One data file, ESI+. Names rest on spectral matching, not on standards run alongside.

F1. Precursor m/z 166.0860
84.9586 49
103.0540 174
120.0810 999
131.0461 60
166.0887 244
[M+H]+ of Phenylalanine (C9H11NO2); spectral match. NC(Cc1ccccc1)C(=O)O. tR 35 s.

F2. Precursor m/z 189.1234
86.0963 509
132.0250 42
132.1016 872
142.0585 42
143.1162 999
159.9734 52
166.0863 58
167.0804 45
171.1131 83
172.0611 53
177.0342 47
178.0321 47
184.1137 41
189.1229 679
Assigned ions: 132.1016 C6H14NO2+, 86.0963 C5H12N+. [M+H]+, C8H16N2O3, CC(C)CC(NC(=O)CN)C(=O)O, Gly-Leu [level 2] Isomers are not excluded. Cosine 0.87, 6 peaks. tR 36 s.

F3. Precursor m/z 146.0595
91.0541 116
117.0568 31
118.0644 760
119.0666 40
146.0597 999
Assigned ions: 118.0644 C8H8N+, 91.0541 C7H7+. Ion formula C9H8NO+; adduct and structure open. tR 157 s.

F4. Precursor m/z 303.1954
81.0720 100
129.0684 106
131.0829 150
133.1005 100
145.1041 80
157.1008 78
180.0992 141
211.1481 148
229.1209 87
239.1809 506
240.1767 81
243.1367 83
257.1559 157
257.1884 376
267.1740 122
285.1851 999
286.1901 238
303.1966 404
Main product ions: 285.1851 C19H25O2+, 267.1740 C19H23O+, 257.1884 C18H25O+, 211.1481 C16H19+. Ion formula C19H27O3+; adduct and structure open. tR 166 s.

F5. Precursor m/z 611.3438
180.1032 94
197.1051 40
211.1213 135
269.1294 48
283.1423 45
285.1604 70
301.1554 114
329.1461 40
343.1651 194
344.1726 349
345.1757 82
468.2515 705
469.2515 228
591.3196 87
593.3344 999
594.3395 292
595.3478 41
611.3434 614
Fragments: 593.3344 C33H45N4O6+, 468.2515 C31H34NO3+, 343.1651 C19H23N2O4+, 301.1554 C17H21N2O3+, 285.1604 C17H21N2O2+, 269.1294 C16H17N2O2+. C33H47N4O7+; most likely C33H46N4O7 as [M+H]+. No structure assigned. Class: Tetrapyrroles and derivatives. tR 168 s.

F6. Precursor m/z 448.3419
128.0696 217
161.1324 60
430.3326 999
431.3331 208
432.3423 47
Ion formula C27H46NO4+; adduct and structure open. tR 174 s.

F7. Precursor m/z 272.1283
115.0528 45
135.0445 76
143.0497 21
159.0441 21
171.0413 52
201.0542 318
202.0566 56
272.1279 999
Peaks explained: 201.0542 C12H9O3+, 135.0445 C8H7O2+. Level 2: Piperyline | C16H17NO3 | [M+H]+ | O=C(C=CC=Cc1ccc2c(c1)OCO2)N1CCCC1. tR 208 s.

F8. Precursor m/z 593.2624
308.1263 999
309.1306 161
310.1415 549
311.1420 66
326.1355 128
Ion formula C34H38N2NaO6+; adduct and structure open. tR 230 s.

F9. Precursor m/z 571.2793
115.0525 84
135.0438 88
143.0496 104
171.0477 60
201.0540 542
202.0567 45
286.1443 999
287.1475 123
Main product ions: 286.1443 C17H20NO3+, 201.0540 C12H9O3+, 143.0496 C10H7O+, 135.0438 C8H7O2+. Ion formula C34H39N2O6+; adduct and structure open. Class: Benzodioxoles. tR 232 s.

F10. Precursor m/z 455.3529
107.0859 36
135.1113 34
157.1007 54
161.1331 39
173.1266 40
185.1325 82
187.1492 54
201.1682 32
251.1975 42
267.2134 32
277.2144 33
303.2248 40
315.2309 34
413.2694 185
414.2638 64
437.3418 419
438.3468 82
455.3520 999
Ion formula C30H47O3+; adduct and structure open. tR 237 s.
Candidates for C30H46O3 [M+H]+, with the chance of each: lucidal, CC(C=O)=CCCC(C)C1CCC2(C)C3=C(CCC12C)C1(C)CCC(O)C(C)(C)C1CC3=O 7%; Ganoderic Acid Y, CC(=CCCC(C)C1CCC2(C)C3=CCC4C(C)(CCC(O)C4(C)C)C3=CCC12C)C(=O)O 5%; something else 88%

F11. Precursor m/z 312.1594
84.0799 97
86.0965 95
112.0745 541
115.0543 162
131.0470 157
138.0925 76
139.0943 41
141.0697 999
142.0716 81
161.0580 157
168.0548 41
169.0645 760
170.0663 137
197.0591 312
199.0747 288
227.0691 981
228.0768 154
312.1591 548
Fragment formulas: 227.0691 C14H11O3+, 197.0591 C13H9O2+, 169.0645 C12H9O+, 141.0697 C11H9+. Ion formula C19H22NO3+; adduct and structure open. tR 259 s.

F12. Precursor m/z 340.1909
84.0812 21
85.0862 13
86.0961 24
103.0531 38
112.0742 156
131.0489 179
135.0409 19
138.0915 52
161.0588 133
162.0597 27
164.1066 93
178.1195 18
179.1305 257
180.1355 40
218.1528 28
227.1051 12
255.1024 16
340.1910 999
Fragment formulas: 164.1066 C10H14NO+, 161.0588 C10H9O2+, 138.0915 C8H12NO+, 131.0489 C9H7O+. Ion formula C21H26NO3+; adduct and structure open. Class: Benzodioxoles. tR 286 s.

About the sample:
Organism or sample type: Homo sapiens
MS platform: maXis
Study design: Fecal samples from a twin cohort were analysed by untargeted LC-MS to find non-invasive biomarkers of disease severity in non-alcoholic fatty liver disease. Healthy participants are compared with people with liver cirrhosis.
Run details: clinical group: healthy; material: feces; extract: methanol-water (1:1); method: reverse phase C18, ESI positive, maXis II
Title: twin study
Tags: fecal, NAFLD, twins
